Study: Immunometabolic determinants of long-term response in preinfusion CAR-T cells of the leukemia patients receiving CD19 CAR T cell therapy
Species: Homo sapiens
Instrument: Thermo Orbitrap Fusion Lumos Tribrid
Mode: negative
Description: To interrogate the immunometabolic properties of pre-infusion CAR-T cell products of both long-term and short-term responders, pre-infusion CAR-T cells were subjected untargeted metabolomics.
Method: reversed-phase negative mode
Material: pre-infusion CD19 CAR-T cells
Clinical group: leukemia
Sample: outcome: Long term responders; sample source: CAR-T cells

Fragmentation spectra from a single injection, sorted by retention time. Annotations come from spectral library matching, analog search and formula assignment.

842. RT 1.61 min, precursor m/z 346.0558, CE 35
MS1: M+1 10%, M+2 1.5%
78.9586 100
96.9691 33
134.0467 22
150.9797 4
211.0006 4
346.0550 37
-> C10H14N5O7P, seen as [M-H]-. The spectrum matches adenosine 5'-monophosphate, Nc1ncnc2c1ncn2C1OC(COP(=O)(O)O)C(O)C1O (MSI level 2). The spectrum does not separate it from 3'-AMP (Nc1ncnc2c1ncn2C1OC(CO)C(OP(=O)(O)O)C1O). Class: Nucleosides, nucleotides, and analogues / Purine nucleotides.

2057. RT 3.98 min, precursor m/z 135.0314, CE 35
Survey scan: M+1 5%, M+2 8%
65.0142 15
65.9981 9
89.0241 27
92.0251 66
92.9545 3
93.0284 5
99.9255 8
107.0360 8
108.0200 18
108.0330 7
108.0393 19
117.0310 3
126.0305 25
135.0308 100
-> Ion formula C5H3N4O-; adduct and structure open. Possibly formed in the source.

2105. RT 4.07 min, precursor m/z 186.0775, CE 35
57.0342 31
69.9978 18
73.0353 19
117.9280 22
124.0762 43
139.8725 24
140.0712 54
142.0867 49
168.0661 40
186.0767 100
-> Ion formula C8H12NO4-; adduct and structure open.

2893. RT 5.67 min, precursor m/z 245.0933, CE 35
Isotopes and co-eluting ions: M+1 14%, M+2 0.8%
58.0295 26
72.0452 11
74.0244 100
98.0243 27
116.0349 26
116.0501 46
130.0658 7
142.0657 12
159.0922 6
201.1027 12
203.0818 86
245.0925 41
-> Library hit: N-Acetyltryptophan; C13H14N2O3; [M-H]-; CC(O)=NC(Cc1c[nH]c2ccccc12)C(=O)O. Belongs to Organic acids and derivatives > Carboxylic acids and derivatives.

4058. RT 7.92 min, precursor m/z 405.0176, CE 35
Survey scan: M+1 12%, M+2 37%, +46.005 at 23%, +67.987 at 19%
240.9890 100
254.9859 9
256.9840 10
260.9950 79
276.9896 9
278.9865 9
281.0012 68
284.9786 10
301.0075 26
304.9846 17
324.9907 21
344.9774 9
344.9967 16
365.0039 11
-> No annotation.

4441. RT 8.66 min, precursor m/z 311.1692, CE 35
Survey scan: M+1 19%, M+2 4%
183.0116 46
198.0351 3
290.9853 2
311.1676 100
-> Likely formula C17H28O3S ([M-H]-, ion C17H27O3S-). Likely class: Benzene and substituted derivatives.
Ranked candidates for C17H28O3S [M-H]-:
- 0.13 4-undecan-3-ylbenzenesulfonic acid, CCCCCCCCC(CC)c1ccc(S(=O)(=O)O)cc1
- 0.11 4-undecan-6-ylbenzenesulfonic acid, CCCCCC(CCCCC)c1ccc(S(=O)(=O)O)cc1
- 0.07 C11-LAS, CCCCCCC(CCCC)c1ccc(S(=O)(=O)O)cc1
- 0.07 4-undecan-2-ylbenzenesulfonic acid, CCCCCCCCCC(C)c1ccc(S(=O)(=O)O)cc1
- 0.62 something else

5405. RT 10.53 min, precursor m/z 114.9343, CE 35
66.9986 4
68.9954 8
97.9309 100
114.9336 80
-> Unknown.

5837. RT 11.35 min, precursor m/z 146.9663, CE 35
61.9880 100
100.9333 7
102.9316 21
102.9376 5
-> Unassigned.

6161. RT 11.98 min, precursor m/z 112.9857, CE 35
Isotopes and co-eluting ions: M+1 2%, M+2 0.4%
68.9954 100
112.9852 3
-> Ion formula C2F3O2-; adduct and structure open. Likely class: Carboxylic acids and derivatives. Possibly formed in the source.
